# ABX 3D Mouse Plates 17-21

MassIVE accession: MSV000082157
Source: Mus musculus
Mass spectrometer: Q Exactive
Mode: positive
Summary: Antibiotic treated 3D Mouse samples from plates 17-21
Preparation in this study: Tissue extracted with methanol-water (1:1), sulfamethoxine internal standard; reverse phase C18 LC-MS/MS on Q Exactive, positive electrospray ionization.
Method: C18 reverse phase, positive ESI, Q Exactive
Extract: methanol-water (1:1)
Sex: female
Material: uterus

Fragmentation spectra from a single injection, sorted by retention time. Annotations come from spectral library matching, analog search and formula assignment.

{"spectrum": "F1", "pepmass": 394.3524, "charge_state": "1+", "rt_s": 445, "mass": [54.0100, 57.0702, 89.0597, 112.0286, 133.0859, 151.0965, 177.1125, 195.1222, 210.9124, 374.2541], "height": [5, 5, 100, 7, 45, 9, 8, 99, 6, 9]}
Likely formula C21H44O5 ([M+NH4]+, ion C21H48NO5+).
Fragment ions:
195.1222 = C8H19O5+
151.0965 = C6H15O4+
57.0702 = C4H9+
Chance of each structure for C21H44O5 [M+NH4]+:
2-[2-[2-(2-tridecoxyethoxy)ethoxy]ethoxy]ethanol, CCCCCCCCCCCCCOCCOCCOCCOCCO (0.13)
2-[2-[2-(2-tridecan-7-yloxyethoxy)ethoxy]ethoxy]ethanol, CCCCCCC(CCCCCC)OCCOCCOCCOCCO (0.06)
CCCCCCCCCCCC(C)OCCOCCOCCOCCO (in silico) (0.04)
something else (0.77)

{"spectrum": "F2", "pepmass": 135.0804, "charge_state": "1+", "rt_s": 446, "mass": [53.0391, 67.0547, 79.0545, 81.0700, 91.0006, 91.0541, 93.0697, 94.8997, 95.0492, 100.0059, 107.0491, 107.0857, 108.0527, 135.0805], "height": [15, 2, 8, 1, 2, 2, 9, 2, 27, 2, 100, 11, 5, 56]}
Ion formula C9H11O+; adduct and structure open. Likely class: Phenol ethers.
Fragment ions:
135.0805 = C9H11O+ precursor
107.0857 = C8H11+
107.0491 = C7H7O+
95.0492 = C6H7O+
93.0697 = C7H9+
79.0545 = C6H7+
53.0391 = C4H5+

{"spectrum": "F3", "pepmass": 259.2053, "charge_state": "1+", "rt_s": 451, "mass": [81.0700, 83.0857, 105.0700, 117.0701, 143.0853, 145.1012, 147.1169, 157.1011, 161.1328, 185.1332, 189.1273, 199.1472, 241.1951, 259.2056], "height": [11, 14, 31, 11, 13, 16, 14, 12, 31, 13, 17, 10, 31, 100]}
Ion formula C18H27O+; adduct and structure open.
Fragment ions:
259.2056 = C18H27O+ precursor
241.1951 = C18H25+
199.1472 = C15H19+
189.1273 = C13H17O+
185.1332 = C14H17+
161.1328 = C12H17+
157.1011 = C12H13+
147.1169 = C11H15+
145.1012 = C11H13+
143.0853 = C11H11+
117.0701 = C9H9+
105.0700 = C8H9+
83.0857 = C6H11+
81.0700 = C6H9+

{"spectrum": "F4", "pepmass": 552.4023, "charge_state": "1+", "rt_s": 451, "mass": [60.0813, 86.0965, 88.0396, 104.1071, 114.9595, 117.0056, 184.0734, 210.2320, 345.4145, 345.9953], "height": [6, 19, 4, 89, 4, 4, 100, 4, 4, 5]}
[M+H]+ of LPC 20:0, C28H58NO7P (rule-based lipid annotation).
Fragment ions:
184.0734 = C5H15NO4P+
104.1071 = C5H14NO+
88.0396 = C3H6NO2+
86.0965 = C5H12N+
60.0813 = C3H10N+

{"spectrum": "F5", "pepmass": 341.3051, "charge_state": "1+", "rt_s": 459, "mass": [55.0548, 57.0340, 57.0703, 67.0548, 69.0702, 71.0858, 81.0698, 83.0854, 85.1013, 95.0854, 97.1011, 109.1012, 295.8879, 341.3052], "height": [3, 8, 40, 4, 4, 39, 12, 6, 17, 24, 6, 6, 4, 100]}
Ion formula C21H41O3+; adduct and structure open. Likely class: Glycerolipids. Possibly formed in the source.
Fragment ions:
341.3052 = C21H41O3+ precursor
109.1012 = C8H13+
97.1011 = C7H13+
95.0854 = C7H11+
85.1013 = C6H13+
83.0854 = C6H11+
81.0698 = C6H9+
71.0858 = C5H11+
69.0702 = C5H9+
67.0548 = C5H7+
57.0703 = C4H9+
57.0340 = C3H5O+
55.0548 = C4H7+

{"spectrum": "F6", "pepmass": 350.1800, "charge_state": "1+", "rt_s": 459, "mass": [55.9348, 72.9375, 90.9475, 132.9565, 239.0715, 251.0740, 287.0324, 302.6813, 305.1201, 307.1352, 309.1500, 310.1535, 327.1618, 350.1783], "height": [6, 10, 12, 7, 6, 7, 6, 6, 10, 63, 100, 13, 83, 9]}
No annotation.

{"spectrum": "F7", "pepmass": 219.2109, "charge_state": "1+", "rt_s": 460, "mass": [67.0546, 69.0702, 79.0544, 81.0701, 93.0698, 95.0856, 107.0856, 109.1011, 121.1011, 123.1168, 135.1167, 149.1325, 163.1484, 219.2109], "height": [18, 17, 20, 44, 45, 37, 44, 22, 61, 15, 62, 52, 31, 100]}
Ion formula C16H27+; adduct and structure open.
Fragment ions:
219.2109 = C16H27+ precursor
163.1484 = C12H19+
149.1325 = C11H17+
135.1167 = C10H15+
123.1168 = C9H15+
121.1011 = C9H13+
109.1011 = C8H13+
107.0856 = C8H11+
95.0856 = C7H11+
93.0698 = C7H9+
81.0701 = C6H9+
79.0544 = C6H7+
69.0702 = C5H9+
67.0546 = C5H7+

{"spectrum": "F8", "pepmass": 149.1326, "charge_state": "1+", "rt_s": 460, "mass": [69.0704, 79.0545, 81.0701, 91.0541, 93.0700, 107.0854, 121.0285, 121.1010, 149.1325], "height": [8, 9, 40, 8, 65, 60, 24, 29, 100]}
Ion formula C11H17+; adduct and structure open.
Fragment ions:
149.1325 = C11H17+ precursor
121.1010 = C9H13+
107.0854 = C8H11+
93.0700 = C7H9+
91.0541 = C7H7+
81.0701 = C6H9+
79.0545 = C6H7+
69.0704 = C5H9+

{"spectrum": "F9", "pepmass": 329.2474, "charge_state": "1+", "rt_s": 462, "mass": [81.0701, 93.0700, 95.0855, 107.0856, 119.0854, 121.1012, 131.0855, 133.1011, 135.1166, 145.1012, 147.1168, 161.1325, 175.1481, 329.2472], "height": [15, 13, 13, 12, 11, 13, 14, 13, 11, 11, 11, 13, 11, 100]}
Ion formula C22H33O2+; adduct and structure open.
Fragment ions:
329.2472 = C22H33O2+ precursor
175.1481 = C13H19+
161.1325 = C12H17+
147.1168 = C11H15+
145.1012 = C11H13+
135.1166 = C10H15+
133.1011 = C10H13+
131.0855 = C10H11+
121.1012 = C9H13+
119.0854 = C9H11+
107.0856 = C8H11+
95.0855 = C7H11+
93.0700 = C7H9+
81.0701 = C6H9+

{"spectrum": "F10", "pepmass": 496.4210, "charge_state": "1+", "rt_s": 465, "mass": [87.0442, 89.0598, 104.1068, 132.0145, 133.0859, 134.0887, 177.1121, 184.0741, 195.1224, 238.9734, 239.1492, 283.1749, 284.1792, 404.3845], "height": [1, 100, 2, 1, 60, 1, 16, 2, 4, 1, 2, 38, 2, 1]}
Likely formula C26H54O7 ([M+NH4]+, ion C26H58NO7+).
Fragment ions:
283.1749 = C12H27O7+
Chance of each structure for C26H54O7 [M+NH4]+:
3,6,9,12,15,18-Hexaoxadotriacontan-1-ol, CCCCCCCCCCCCCCOCCOCCOCCOCCOCCOCCO (0.30)
CCCCCCCCCCCCC(C)OCCOCCOCCOCCOCCOCCO (in silico) (0.07)
something else (0.63)

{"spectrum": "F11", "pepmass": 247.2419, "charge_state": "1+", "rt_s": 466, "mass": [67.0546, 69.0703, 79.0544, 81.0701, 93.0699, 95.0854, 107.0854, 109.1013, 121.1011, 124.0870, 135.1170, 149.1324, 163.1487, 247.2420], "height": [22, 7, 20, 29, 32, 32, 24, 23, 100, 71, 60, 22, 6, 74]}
Ion formula C18H31+; adduct and structure open.
Fragment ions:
247.2420 = C18H31+ precursor
163.1487 = C12H19+
149.1324 = C11H17+
135.1170 = C10H15+
121.1011 = C9H13+
109.1013 = C8H13+
107.0854 = C8H11+
95.0854 = C7H11+
93.0699 = C7H9+
81.0701 = C6H9+
79.0544 = C6H7+
69.0703 = C5H9+
67.0546 = C5H7+

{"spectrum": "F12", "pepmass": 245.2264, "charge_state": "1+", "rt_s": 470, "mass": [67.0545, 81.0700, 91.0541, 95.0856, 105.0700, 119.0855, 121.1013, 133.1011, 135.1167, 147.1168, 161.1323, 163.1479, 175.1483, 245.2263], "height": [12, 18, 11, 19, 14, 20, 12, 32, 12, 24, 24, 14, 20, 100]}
Ion formula C18H29+; adduct and structure open.
Fragment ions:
245.2263 = C18H29+ precursor
175.1483 = C13H19+
163.1479 = C12H19+
161.1323 = C12H17+
147.1168 = C11H15+
135.1167 = C10H15+
133.1011 = C10H13+
121.1013 = C9H13+
119.0855 = C9H11+
105.0700 = C8H9+
95.0856 = C7H11+
91.0541 = C7H7+
81.0700 = C6H9+
67.0545 = C5H7+

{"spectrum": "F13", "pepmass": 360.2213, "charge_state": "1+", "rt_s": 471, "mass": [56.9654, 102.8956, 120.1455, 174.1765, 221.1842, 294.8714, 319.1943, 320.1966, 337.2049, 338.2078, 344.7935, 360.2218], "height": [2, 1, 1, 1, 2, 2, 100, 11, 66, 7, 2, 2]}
Unknown.

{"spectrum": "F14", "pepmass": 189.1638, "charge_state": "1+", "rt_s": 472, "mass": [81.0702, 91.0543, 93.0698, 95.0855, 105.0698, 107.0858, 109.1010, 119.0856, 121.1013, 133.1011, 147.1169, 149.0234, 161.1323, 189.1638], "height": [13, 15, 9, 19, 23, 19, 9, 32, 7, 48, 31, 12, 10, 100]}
Ion formula C14H21+; adduct and structure open.
Fragment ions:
189.1638 = C14H21+ precursor
161.1323 = C12H17+
147.1169 = C11H15+
133.1011 = C10H13+
121.1013 = C9H13+
119.0856 = C9H11+
109.1010 = C8H13+
107.0858 = C8H11+
105.0698 = C8H9+
95.0855 = C7H11+
93.0698 = C7H9+
91.0543 = C7H7+
81.0702 = C6H9+

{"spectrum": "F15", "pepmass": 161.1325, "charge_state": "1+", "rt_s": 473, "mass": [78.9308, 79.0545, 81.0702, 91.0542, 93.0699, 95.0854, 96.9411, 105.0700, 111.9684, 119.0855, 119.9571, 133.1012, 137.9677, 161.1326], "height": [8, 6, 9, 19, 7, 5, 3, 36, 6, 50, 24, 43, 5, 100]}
Ion formula C12H17+; adduct and structure open.
Fragment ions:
161.1326 = C12H17+ precursor
133.1012 = C10H13+
119.0855 = C9H11+
105.0700 = C8H9+
95.0854 = C7H11+
93.0699 = C7H9+
91.0542 = C7H7+
81.0702 = C6H9+
79.0545 = C6H7+
Chance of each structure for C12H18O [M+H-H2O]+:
CC1(C)C2CC=C(C3(O)CC3)C1C2 (0.13)
2-ethenyl-6-ethylidenebicyclo[2.2.2]octan-2-ol, C=CC1(O)CC2CCC1C(=CC)C2 (0.08)
something else (0.79)

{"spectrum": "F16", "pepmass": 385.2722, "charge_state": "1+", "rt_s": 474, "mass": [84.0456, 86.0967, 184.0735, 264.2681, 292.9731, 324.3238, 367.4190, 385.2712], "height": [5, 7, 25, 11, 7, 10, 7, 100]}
Not annotated.

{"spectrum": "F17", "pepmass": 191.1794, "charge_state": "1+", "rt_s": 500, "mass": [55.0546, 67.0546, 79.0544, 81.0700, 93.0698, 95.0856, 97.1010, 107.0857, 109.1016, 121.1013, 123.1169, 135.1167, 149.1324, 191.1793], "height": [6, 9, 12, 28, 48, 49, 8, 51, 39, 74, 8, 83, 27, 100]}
Ion formula C14H23+; adduct and structure open.
Fragment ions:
191.1793 = C14H23+ precursor
149.1324 = C11H17+
135.1167 = C10H15+
123.1169 = C9H15+
121.1013 = C9H13+
109.1016 = C8H13+
107.0857 = C8H11+
97.1010 = C7H13+
95.0856 = C7H11+
93.0698 = C7H9+
81.0700 = C6H9+
79.0544 = C6H7+
67.0546 = C5H7+
55.0546 = C4H7+

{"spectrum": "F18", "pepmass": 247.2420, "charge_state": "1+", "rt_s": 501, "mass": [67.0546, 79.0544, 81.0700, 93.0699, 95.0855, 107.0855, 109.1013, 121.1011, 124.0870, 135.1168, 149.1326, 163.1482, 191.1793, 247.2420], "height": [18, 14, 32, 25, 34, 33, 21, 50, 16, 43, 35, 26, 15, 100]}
Ion formula C18H31+; adduct and structure open.
Fragment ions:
247.2420 = C18H31+ precursor
191.1793 = C14H23+
163.1482 = C12H19+
149.1326 = C11H17+
135.1168 = C10H15+
121.1011 = C9H13+
109.1013 = C8H13+
107.0855 = C8H11+
95.0855 = C7H11+
93.0699 = C7H9+
81.0700 = C6H9+
79.0544 = C6H7+
67.0546 = C5H7+

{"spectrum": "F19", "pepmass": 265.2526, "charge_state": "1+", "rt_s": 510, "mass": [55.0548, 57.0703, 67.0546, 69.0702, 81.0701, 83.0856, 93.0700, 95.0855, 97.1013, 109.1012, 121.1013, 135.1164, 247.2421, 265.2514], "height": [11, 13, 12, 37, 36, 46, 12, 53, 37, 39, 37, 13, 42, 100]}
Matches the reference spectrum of FA 18:1: C18H34O2, ion [M+H-H2O]+.
Fragment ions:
265.2514 = C18H33O+ precursor
247.2421 = C18H31+
135.1164 = C10H15+
121.1013 = C9H13+
109.1012 = C8H13+
97.1013 = C7H13+
95.0855 = C7H11+
93.0700 = C7H9+
83.0856 = C6H11+
81.0701 = C6H9+
69.0702 = C5H9+
67.0546 = C5H7+
57.0703 = C4H9+
55.0548 = C4H7+

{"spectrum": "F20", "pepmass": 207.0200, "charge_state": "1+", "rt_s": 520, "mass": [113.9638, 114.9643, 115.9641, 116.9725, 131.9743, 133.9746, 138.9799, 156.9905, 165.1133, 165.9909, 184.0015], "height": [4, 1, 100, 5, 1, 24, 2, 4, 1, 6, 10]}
No confident match or formula.

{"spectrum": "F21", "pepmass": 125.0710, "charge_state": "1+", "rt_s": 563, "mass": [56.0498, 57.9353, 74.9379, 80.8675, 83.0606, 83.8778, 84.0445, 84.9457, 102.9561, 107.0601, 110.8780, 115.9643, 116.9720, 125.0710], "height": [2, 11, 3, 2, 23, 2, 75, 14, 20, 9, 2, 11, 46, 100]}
Ion formula C6H9N2O+; adduct and structure open.
Fragment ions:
125.0710 = C6H9N2O+ precursor
107.0601 = C6H7N2+
84.0445 = C4H6NO+
83.0606 = C4H7N2+

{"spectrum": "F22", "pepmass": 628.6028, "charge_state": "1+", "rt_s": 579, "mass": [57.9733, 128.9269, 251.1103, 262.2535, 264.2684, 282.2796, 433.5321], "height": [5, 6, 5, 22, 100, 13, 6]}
Head-group and chain ions give ceramide: Cer 18:1;O2/24:2, C42H79NO3, [M+H-H2O]+. Double-bond positions are not determined.
Fragment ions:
282.2796 = C18H36NO+
264.2684 = C18H34N+
262.2535 = C18H32N+

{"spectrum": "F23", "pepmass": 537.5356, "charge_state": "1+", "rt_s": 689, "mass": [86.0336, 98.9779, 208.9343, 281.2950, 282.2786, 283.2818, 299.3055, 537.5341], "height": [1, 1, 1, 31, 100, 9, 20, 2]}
Likely formula C34H68N2O2 ([M+H]+, ion C34H69N2O2+).
Fragment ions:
537.5341 = C34H69N2O2+ precursor
299.3055 = C18H39N2O+
282.2786 = C18H36NO+
281.2950 = C18H37N2+
Chance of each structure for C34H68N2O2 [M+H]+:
N-[2-(hexadecanoylamino)ethyl]hexadecanamide, CCCCCCCCCCCCCCCC(=O)NCCNC(=O)CCCCCCCCCCCCCCC (0.58)
something else (0.42)

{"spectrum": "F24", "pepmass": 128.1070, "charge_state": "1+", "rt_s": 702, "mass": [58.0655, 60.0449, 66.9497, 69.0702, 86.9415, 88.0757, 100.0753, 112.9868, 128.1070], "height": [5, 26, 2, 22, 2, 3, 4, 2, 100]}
Ion formula C7H14NO+; adduct and structure open.
Fragment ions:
128.1070 = C7H14NO+ precursor
100.0753 = C5H10NO+
88.0757 = C4H10NO+
69.0702 = C5H9+
60.0449 = C2H6NO+
58.0655 = C3H8N+
Chance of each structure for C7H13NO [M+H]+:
N-cyclopentylacetamide, CC(=O)NC1CCCC1 (0.17)
2,4,4-trimethyl-5,6-dihydro-1,3-oxazine, CC1=NC(C)(C)CCO1 (0.04)
something else (0.79)

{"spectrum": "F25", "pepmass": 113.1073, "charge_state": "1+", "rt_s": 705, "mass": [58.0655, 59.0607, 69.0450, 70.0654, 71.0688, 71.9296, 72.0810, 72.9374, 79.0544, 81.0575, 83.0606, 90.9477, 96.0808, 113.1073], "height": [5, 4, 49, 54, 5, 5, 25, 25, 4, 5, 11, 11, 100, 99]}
Likely formula C6H12N2 ([M+H]+, ion C6H13N2+).
Fragment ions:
113.1073 = C6H13N2+ precursor
96.0808 = C6H10N+
83.0606 = C4H7N2+
72.0810 = C4H10N+
70.0654 = C4H8N+
69.0450 = C3H5N2+
59.0607 = C2H7N2+
58.0655 = C3H8N+
Chance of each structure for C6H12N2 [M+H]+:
2,4,5-trimethyl-2,3-dihydro-1H-imidazole, CC1=C(C)NC(C)N1 (0.06)
5,6-dimethyl-1,2,3,6-tetrahydropyrazine, CC1=NCCNC1C (0.06)
something else (0.88)

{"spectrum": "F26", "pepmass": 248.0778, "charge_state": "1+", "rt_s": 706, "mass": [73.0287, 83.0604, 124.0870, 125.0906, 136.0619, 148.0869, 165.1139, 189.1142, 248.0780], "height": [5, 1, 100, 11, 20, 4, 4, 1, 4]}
Level 4: C10H9N5O3 | [M+H]+.
Fragment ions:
248.0780 = C10H10N5O3+ precursor
136.0619 = C5H6N5+
73.0287 = C3H5O2+

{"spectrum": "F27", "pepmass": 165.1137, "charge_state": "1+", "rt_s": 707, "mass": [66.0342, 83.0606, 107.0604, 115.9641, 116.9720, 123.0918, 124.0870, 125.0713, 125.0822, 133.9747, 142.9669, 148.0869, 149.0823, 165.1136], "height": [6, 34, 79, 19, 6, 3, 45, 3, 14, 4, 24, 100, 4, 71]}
Ion formula C8H13N4+; adduct and structure open.
Fragment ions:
165.1136 = C8H13N4+ precursor
149.0823 = C7H9N4+
148.0869 = C8H10N3+
125.0822 = C5H9N4+
124.0870 = C6H10N3+
107.0604 = C6H7N2+
83.0606 = C4H7N2+
66.0342 = C4H4N+

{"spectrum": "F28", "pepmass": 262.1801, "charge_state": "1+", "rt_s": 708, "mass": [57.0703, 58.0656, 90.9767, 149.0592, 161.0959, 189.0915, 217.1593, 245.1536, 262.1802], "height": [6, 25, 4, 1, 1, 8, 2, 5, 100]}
Ion formula C16H24NO2+; adduct and structure open.
Fragment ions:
262.1802 = C16H24NO2+ precursor
245.1536 = C16H21O2+
217.1593 = C15H21O+
189.0915 = C12H13O2+
161.0959 = C11H13O+
149.0592 = C9H9O2+
58.0656 = C3H8N+
57.0703 = C4H9+

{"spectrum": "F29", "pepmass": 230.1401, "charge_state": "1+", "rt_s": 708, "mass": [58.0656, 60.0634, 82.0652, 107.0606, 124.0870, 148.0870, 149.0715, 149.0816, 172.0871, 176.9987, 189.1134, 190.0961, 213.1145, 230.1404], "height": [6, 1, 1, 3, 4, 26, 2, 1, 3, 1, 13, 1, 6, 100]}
Ion formula C12H16N5+; adduct and structure open.
Fragment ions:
230.1404 = C12H16N5+ precursor
189.1134 = C10H13N4+
172.0871 = C10H10N3+
149.0816 = C7H9N4+
148.0870 = C8H10N3+
124.0870 = C6H10N3+
107.0606 = C6H7N2+
58.0656 = C3H8N+

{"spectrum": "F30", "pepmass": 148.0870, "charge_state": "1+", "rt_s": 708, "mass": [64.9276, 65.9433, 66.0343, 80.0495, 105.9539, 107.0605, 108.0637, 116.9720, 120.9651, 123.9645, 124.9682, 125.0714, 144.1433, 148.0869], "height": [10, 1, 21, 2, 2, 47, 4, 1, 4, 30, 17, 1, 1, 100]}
Ion formula C8H10N3+; adduct and structure open.
Fragment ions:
148.0869 = C8H10N3+ precursor
107.0605 = C6H7N2+
66.0343 = C4H4N+

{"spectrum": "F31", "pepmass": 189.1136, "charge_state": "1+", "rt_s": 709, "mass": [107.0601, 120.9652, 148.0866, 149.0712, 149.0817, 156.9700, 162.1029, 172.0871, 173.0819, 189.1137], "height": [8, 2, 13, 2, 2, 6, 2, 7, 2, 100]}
Ion formula C10H13N4+; adduct and structure open. Possibly formed in the source.
Fragment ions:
189.1137 = C10H13N4+ precursor
173.0819 = C9H9N4+
172.0871 = C10H10N3+
162.1029 = C9H12N3+
149.0817 = C7H9N4+
148.0866 = C8H10N3+
107.0601 = C6H7N2+

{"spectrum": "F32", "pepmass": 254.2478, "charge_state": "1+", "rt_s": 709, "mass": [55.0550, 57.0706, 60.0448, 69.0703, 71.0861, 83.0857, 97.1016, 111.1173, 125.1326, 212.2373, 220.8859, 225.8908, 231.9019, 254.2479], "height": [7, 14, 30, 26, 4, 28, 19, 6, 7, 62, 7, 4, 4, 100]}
Ion formula C16H32NO+; adduct and structure open.
Fragment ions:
254.2479 = C16H32NO+ precursor
212.2373 = C14H30N+
125.1326 = C9H17+
111.1173 = C8H15+
97.1016 = C7H13+
83.0857 = C6H11+
71.0861 = C5H11+
69.0703 = C5H9+
60.0448 = C2H6NO+
57.0706 = C4H9+
55.0550 = C4H7+
